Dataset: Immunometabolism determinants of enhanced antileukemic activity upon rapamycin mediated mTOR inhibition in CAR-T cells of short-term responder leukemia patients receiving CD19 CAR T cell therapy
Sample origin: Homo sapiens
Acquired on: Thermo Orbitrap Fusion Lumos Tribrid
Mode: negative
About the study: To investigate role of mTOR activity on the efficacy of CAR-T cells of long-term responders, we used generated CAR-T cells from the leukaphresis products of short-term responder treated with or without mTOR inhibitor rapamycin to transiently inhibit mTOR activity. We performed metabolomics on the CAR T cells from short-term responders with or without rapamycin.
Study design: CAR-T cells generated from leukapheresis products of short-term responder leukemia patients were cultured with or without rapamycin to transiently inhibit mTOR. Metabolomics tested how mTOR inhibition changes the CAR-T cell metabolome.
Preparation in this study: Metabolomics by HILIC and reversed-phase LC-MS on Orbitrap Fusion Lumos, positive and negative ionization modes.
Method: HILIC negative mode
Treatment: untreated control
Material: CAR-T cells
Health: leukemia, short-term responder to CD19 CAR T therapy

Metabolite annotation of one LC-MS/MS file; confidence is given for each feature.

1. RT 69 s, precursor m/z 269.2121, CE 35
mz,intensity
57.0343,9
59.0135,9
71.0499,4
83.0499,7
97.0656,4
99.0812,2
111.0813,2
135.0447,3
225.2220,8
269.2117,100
C16H29O3-; most likely C16H30O3 as [M-H]-. No structure assigned. Class: Fatty Acyls.
Peaks:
269.2117 = C16H29O3- (precursor)
225.2220 = C15H29O- (loss of CO2)
111.0813 = C7H11O-
99.0812 = C6H11O-
97.0656 = C6H9O-
83.0499 = C5H7O-
71.0499 = C4H7O-
59.0135 = C2H3O2-
57.0343 = C3H5O-

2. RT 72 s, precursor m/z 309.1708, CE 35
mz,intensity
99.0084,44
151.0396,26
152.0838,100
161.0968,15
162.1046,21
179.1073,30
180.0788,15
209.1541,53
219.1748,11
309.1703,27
C17H25O5-; most likely C17H26O5 as [M-H]-. No structure assigned.
Peaks:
309.1703 = C17H25O5- (precursor)
219.1748 = C15H23O- (loss of C2H2O4)
209.1541 = C13H21O2-
180.0788 = C10H12O3-•
179.1073 = C11H15O2-
162.1046 = C11H14O-•
161.0968 = C11H13O-
152.0838 = C9H12O2-•
151.0396 = C8H7O3-
99.0084 = C4H3O3-

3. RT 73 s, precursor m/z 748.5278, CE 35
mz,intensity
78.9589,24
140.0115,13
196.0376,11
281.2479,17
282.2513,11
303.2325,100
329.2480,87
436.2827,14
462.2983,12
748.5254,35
Level 3: C43H76NO7P | [M-H]- | PE O-38:6 or isomer.
Peaks:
748.5254 = C43H75NO7P- (precursor)
462.2983 = C23H45NO6P-
436.2827 = C21H43NO6P-
329.2480 = C22H33O2-
303.2325 = C20H31O2-
196.0376 = C5H11NO5P-
140.0115 = C2H7NO4P-
78.9589 = O3P-

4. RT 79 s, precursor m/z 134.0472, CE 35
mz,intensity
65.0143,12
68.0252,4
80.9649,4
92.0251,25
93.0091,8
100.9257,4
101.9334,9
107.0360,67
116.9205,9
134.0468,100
Neutral formula C5H5N5 ([M-H]-); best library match Adenine, SMILES Nc1ncnc2[nH]cnc12.
Peaks:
134.0468 = C5H4N5- (precursor)
107.0360 = C4H3N4- (loss of HCN)
92.0251 = C4H2N3- (loss of CH2N2)
65.0143 = C3HN2- (loss of C2H3N3)

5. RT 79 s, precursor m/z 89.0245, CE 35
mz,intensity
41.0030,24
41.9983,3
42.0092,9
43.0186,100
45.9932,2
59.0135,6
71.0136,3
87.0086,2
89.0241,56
The ion is C3H5O3-.
Peaks:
89.0241 = C3H5O3- (precursor)
59.0135 = C2H3O2- (loss of CH2O)
43.0186 = C2H3O- (loss of CH2O2)
41.0030 = C2HO- (loss of CH4O2)

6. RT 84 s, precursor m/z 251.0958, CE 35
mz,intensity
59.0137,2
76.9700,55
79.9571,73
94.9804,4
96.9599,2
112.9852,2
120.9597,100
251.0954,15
C10H19O5S-; most likely C10H20O5S as [M-H]-. No structure assigned.
Possible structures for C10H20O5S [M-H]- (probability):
2-octoxy-2-oxoethanesulfonic acid, CCCCCCCCOC(=O)CS(=O)(=O)O (0.47)
2-(6-methylheptoxy)-2-oxoethanesulfonic acid, CC(C)CCCCCOC(=O)CS(=O)(=O)O (0.06)
CCCCC(CC)COC(=O)CS(=O)(=O)O (in silico) (0.05)
something else (0.42)
Peaks:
251.0954 = C10H19O5S- (precursor)
120.9597 = C2HO4S-
76.9700 = CHO2S-

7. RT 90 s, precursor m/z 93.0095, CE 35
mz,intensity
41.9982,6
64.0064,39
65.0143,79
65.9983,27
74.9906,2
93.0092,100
C4HN2O-; most likely C4H2N2O as [M-H]-. No structure assigned.
Possible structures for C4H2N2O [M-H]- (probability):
2-(hydroxymethylidene)propanedinitrile, N#CC(C#N)=CO (0.44)
something else (0.56)
Peaks:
93.0092 = C4HN2O- (precursor)
65.9983 = C3NO- (loss of HCN)
65.0143 = C3HN2- (loss of CO)
64.0064 = C3N2-•

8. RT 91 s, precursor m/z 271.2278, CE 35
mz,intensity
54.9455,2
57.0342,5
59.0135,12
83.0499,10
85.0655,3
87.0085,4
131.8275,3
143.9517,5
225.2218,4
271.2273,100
The ion is C16H31O3-.
Peaks:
271.2273 = C16H31O3- (precursor)
225.2218 = C15H29O- (loss of CH2O2)
87.0085 = C3H3O3-
85.0655 = C5H9O-
83.0499 = C5H7O-
59.0135 = C2H3O2-
57.0342 = C3H5O-
